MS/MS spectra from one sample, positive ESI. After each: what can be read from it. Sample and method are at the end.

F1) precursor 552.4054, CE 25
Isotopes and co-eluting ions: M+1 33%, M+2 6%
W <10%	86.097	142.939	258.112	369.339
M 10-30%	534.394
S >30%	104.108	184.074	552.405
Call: LPC 20:0, C28H58NO7P, [M+H]+; lysophosphatidylcholine by its class-specific fragments. Observed at 262 s.
Peak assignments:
- 86.097: C5H12N+
- 104.108: C5H14NO+
- 184.074: C5H15NO4P+
- 552.405: C28H59NO7P+ precursor

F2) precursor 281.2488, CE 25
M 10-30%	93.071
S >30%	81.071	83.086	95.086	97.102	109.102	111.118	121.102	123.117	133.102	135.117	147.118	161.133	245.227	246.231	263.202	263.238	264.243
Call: The ion is C18H33O2+. Likely class: Fatty Acyls. Observed at 260 s.
Peak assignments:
- 81.071: C6H9+
- 83.086: C6H11+
- 93.071: C7H9+
- 95.086: C7H11+
- 97.102: C7H13+
- 109.102: C8H13+
- 111.118: C8H15+
- 123.117: C9H15+
- 133.102: C10H13+
- 135.117: C10H15+
- 147.118: C11H15+
- 263.238: C18H31O+ (loss of H2O)

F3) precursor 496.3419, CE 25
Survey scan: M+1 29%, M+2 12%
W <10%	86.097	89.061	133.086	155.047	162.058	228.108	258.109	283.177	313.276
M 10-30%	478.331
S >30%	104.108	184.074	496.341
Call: LPC 16:0, C24H50NO7P, [M+H]+; lysophosphatidylcholine by its class-specific fragments. Observed at 269 s.
Peak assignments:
- 86.097: C5H12N+
- 104.108: C5H14NO+
- 184.074: C5H15NO4P+
- 496.341: C24H51NO7P+ precursor

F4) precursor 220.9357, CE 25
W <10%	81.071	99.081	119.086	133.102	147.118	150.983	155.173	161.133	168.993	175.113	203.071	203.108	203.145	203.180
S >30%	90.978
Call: Not annotated. Observed at 263 s.

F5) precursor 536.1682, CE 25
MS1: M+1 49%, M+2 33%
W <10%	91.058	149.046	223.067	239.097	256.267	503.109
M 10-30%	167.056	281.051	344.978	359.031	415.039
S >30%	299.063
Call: Not annotated. Observed at 264 s.

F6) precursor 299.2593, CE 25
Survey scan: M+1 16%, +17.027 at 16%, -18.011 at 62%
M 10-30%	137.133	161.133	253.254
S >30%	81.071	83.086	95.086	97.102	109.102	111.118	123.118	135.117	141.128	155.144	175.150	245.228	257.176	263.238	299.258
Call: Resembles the [M+H]+ spectrum of FA 18:2 (m/z 281.2475); the precursor differs by +H2O. Ion formula C18H35O3+. Reads as water added: a hydrated form, or a less dehydrated ion of the same compound. The formula is firmer than the structure. Observed at 274 s.
Peak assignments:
- 81.071: C6H9+
- 83.086: C6H11+
- 95.086: C7H11+
- 97.102: C7H13+
- 109.102: C8H13+
- 111.118: C8H15+
- 123.118: C9H15+
- 135.117: C10H15+
- 137.133: C10H17+
- 141.128: C9H17O+
- 155.144: C10H19O+
- 161.133: C12H17+
- 245.228: C18H29+ (loss of 3 H2O)
- 299.258: C18H35O3+ precursor

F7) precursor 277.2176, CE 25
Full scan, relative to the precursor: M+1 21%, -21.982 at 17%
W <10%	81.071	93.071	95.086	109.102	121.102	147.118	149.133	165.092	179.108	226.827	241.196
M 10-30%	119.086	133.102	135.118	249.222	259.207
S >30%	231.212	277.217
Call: The ion is C18H29O2+. Observed at 260 s.
Peak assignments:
- 81.071: C6H9+
- 93.071: C7H9+
- 95.086: C7H11+
- 109.102: C8H13+
- 119.086: C9H11+
- 133.102: C10H13+
- 135.118: C10H15+
- 147.118: C11H15+
- 149.133: C11H17+
- 165.092: C10H13O2+
- 179.108: C11H15O2+ (loss of C7H14)
- 231.212: C17H27+ (loss of CH2O2)
- 241.196: C18H25+ (loss of 2 H2O)
- 259.207: C18H27O+ (loss of H2O)
- 277.217: C18H29O2+ precursor

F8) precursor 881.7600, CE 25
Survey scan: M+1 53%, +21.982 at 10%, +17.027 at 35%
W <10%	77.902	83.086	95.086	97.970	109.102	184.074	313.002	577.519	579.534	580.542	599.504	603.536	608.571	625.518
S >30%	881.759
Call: Tentative composition C55H102NaO6+. Observed at 272 s.
Peak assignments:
- 83.086: C6H11+
- 95.086: C7H11+
- 109.102: C8H13+
- 184.074: C9H12O4+•
- 577.519: C35H70NaO4+
- 599.504: C37H68NaO4+
- 603.536: C37H72NaO4+
- 881.759: C55H102NaO6+ precursor

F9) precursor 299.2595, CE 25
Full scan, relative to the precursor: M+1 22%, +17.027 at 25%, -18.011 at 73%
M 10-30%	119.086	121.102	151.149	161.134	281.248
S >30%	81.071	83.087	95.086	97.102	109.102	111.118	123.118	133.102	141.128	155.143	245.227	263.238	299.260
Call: The ion is C18H35O3+. Observed at 259 s.
Peak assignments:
- 81.071: C6H9+
- 83.087: C6H11+
- 95.086: C7H11+
- 97.102: C7H13+
- 109.102: C8H13+
- 111.118: C8H15+
- 119.086: C9H11+
- 123.118: C9H15+
- 133.102: C10H13+
- 141.128: C9H17O+
- 151.149: C11H19+
- 161.134: C12H17+
- 245.227: C18H29+ (loss of 3 H2O)
- 263.238: C18H31O+ (loss of 2 H2O)
- 299.260: C18H35O3+ precursor

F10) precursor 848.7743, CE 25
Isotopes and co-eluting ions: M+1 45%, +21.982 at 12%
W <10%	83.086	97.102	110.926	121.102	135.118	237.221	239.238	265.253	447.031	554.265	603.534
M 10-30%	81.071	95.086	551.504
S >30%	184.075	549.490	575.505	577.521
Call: Level 3: TG 50:2 | C53H98O6 | [M+NH4]+. Observed at 279 s.
Peak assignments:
- 81.071: C6H9+
- 83.086: C6H11+
- 95.086: C7H11+
- 97.102: C7H13+
- 135.118: C10H15+

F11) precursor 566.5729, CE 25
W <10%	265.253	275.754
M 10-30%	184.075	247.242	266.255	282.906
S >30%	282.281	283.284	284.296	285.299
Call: Not annotated. Observed at 265 s.

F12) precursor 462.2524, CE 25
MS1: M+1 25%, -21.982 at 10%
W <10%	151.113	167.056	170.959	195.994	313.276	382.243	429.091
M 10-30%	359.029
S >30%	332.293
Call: No confident match or formula. Observed at 274 s.

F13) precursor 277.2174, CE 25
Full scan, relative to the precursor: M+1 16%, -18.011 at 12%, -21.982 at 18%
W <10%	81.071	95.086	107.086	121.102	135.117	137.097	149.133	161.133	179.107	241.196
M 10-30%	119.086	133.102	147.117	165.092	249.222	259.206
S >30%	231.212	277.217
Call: The ion is C18H29O2+. Possibly formed in the source. Observed at 274 s.
Peak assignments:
- 81.071: C6H9+
- 95.086: C7H11+
- 107.086: C8H11+
- 119.086: C9H11+
- 133.102: C10H13+
- 135.117: C10H15+
- 137.097: C9H13O+
- 147.117: C11H15+
- 149.133: C11H17+
- 161.133: C12H17+
- 165.092: C10H13O2+
- 179.107: C11H15O2+ (loss of C7H14)
- 231.212: C17H27+ (loss of CH2O2)
- 277.217: C18H29O2+ precursor

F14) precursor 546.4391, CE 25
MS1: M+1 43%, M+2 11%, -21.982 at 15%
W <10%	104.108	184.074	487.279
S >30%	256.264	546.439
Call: No annotation. Observed at 270 s.

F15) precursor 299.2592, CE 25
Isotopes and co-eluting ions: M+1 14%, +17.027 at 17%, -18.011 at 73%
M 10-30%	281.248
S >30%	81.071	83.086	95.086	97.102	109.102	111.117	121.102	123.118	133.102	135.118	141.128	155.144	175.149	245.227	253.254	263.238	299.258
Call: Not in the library, but it fragments like FA 18:2 offset by +18.0106 = +H2O. That gives C18H35O3+. Likely change: water added: a hydrated form, or a less dehydrated ion of the same compound. Treat the relationship as a lead only. Observed at 266 s.
Peak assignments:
- 81.071: C6H9+
- 83.086: C6H11+
- 95.086: C7H11+
- 97.102: C7H13+
- 109.102: C8H13+
- 111.117: C8H15+
- 123.118: C9H15+
- 133.102: C10H13+
- 135.118: C10H15+
- 141.128: C9H17O+
- 155.144: C10H19O+
- 299.258: C18H35O3+ precursor

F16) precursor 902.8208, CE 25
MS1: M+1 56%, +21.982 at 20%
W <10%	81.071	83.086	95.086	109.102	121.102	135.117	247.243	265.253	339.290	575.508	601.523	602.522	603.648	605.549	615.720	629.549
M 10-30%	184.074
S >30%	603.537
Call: Level 3: TG 54:3 | C57H104O6 | [M+NH4]+. Observed at 275 s.
Peak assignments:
- 81.071: C6H9+
- 83.086: C6H11+
- 95.086: C7H11+
- 109.102: C8H13+
- 135.117: C10H15+
- 601.523: C39H69O4+
- 602.522: C38H68NO4+
- 603.648: C42H83O+

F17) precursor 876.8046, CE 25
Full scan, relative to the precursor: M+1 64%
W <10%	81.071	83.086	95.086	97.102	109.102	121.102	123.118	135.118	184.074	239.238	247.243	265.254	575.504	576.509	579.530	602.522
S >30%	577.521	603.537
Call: Lipid: TG 52:2 (C55H102O6, [M+NH4]+). Only the total of carbons and double bonds is known. Observed at 266 s.
Peak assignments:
- 81.071: C6H9+
- 83.086: C6H11+
- 95.086: C7H11+
- 97.102: C7H13+
- 109.102: C8H13+
- 265.254: C18H33O+

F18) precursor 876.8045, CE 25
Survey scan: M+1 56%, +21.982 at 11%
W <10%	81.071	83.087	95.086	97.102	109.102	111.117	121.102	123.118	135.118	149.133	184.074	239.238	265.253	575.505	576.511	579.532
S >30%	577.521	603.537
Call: Level 3: TG 52:2 | C55H102O6 | [M+NH4]+. Observed at 280 s.
Peak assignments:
- 81.071: C6H9+
- 83.087: C6H11+
- 95.086: C7H11+
- 97.102: C7H13+
- 109.102: C8H13+
- 239.238: C16H31O+

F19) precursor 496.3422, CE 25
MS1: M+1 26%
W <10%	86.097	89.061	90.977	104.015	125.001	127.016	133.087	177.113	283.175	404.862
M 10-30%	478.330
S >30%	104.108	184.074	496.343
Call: Fragments are those of a lysophosphatidylcholine. Mass fits LPC 16:0, C24H50NO7P, as [M+H]+. Branching and the place of the chain on the backbone are not determined. Observed at 262 s.
Peak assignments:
- 86.097: C5H12N+
- 104.108: C5H14NO+
- 184.074: C5H15NO4P+
- 496.343: C24H51NO7P+ precursor

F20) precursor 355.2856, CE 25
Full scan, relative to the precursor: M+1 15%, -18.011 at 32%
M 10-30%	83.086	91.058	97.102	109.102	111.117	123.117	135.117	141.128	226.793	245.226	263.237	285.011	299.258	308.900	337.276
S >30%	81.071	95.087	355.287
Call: The ion is C21H39O4+. Observed at 272 s.
Peak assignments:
- 81.071: C6H9+
- 83.086: C6H11+
- 95.087: C7H11+
- 97.102: C7H13+
- 109.102: C8H13+
- 111.117: C8H15+
- 123.117: C9H15+
- 135.117: C10H15+
- 141.128: C9H17O+
- 337.276: C21H37O3+ (loss of H2O)
- 355.287: C21H39O4+ precursor

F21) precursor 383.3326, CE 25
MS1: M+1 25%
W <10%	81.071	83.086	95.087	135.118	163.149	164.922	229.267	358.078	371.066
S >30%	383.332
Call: The ion is C27H43O+. Observed at 261 s.
Candidates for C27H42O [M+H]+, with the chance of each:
- 3,5-cholestadien-7-one, CC(C)CCCC(C)C1CCC2C3C(=O)C=C4C=CCCC4(C)C3CCC12C 38%
- CC(C)CCCC(C)C1CCC2C3C(C=O)=C4C=CCCC4(C)C3CCC12C 8%
- CC(C)CCCC(C)C1CCC2C3CCC4=CC(=O)C=CC4(C)C3CCC12C 7%
- CC(C)CCCC(C)C1CCC2C3CC=C4C(=O)C=CCC4(C)C3CCC12C 5%
- not listed 42%
Peak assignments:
- 81.071: C6H9+
- 83.086: C6H11+
- 95.087: C7H11+
- 135.118: C10H15+
- 163.149: C12H19+
- 383.332: C27H43O+ precursor

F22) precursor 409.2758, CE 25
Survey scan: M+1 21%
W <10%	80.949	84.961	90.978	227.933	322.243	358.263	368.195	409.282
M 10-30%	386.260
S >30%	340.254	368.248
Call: Unknown. Observed at 264 s.

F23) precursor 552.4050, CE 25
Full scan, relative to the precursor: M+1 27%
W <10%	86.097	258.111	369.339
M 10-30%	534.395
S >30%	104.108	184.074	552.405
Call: Lipid: LPC 20:0 (C28H58NO7P, [M+H]+). Observed at 269 s.
Peak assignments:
- 86.097: C5H12N+
- 104.108: C5H14NO+
- 184.074: C5H15NO4P+
- 534.395: C28H57NO6P+ (loss of H2O)
- 552.405: C28H59NO7P+ precursor

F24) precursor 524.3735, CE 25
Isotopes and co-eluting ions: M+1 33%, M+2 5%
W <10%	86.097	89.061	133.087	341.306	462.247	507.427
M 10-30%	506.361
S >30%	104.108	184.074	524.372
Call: Lipid: LPC 18:0 (C26H54NO7P, [M+H]+). Observed at 267 s.
Peak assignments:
- 86.097: C5H12N+
- 104.108: C5H14NO+
- 184.074: C5H15NO4P+
- 524.372: C26H55NO7P+ precursor

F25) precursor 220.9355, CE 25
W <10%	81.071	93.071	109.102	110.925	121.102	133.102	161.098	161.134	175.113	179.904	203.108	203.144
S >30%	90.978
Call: No confident match or formula. Observed at 272 s.

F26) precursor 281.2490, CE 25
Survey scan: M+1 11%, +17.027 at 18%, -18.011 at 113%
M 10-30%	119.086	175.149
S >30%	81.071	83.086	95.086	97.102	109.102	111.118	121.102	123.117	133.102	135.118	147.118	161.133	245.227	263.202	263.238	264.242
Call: The ion is C18H33O2+. Observed at 268 s.
Peak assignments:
- 81.071: C6H9+
- 83.086: C6H11+
- 95.086: C7H11+
- 97.102: C7H13+
- 109.102: C8H13+
- 111.118: C8H15+
- 119.086: C9H11+
- 123.117: C9H15+
- 133.102: C10H13+
- 135.118: C10H15+
- 147.118: C11H15+

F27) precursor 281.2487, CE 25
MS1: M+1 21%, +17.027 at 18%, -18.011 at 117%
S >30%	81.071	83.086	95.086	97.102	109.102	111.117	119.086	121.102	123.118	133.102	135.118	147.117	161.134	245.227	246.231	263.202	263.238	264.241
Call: The ion is C18H33O2+. Likely class: Fatty Acyls. Observed at 278 s.
Peak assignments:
- 81.071: C6H9+
- 83.086: C6H11+
- 95.086: C7H11+
- 97.102: C7H13+
- 109.102: C8H13+
- 111.117: C8H15+
- 119.086: C9H11+
- 123.118: C9H15+
- 133.102: C10H13+
- 135.118: C10H15+
- 147.117: C11H15+
- 245.227: C18H29+ (loss of 2 H2O)

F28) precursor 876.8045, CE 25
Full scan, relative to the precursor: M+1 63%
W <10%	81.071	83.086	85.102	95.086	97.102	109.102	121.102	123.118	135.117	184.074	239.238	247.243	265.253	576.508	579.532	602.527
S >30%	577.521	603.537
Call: Level 3: TG 52:2 | C55H102O6 | [M+NH4]+. Sum composition; the individual chains are not resolved. Observed at 273 s.
Peak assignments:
- 81.071: C6H9+
- 83.086: C6H11+
- 95.086: C7H11+
- 97.102: C7H13+
- 109.102: C8H13+

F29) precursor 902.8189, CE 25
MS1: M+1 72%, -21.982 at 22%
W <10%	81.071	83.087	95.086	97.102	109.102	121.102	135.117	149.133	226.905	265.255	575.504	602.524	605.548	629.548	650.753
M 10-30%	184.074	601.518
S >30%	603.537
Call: Lipid: TG 54:3 (C57H104O6, [M+NH4]+). Observed at 267 s.
Peak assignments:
- 95.086: C7H11+
- 135.117: C10H15+
- 265.255: C18H33O+

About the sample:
Mass spectrometer: Thermo Q Exactive Plus Orbitrap
Run type: pooled QC
Method: positive mode, reversed phase C18
Sample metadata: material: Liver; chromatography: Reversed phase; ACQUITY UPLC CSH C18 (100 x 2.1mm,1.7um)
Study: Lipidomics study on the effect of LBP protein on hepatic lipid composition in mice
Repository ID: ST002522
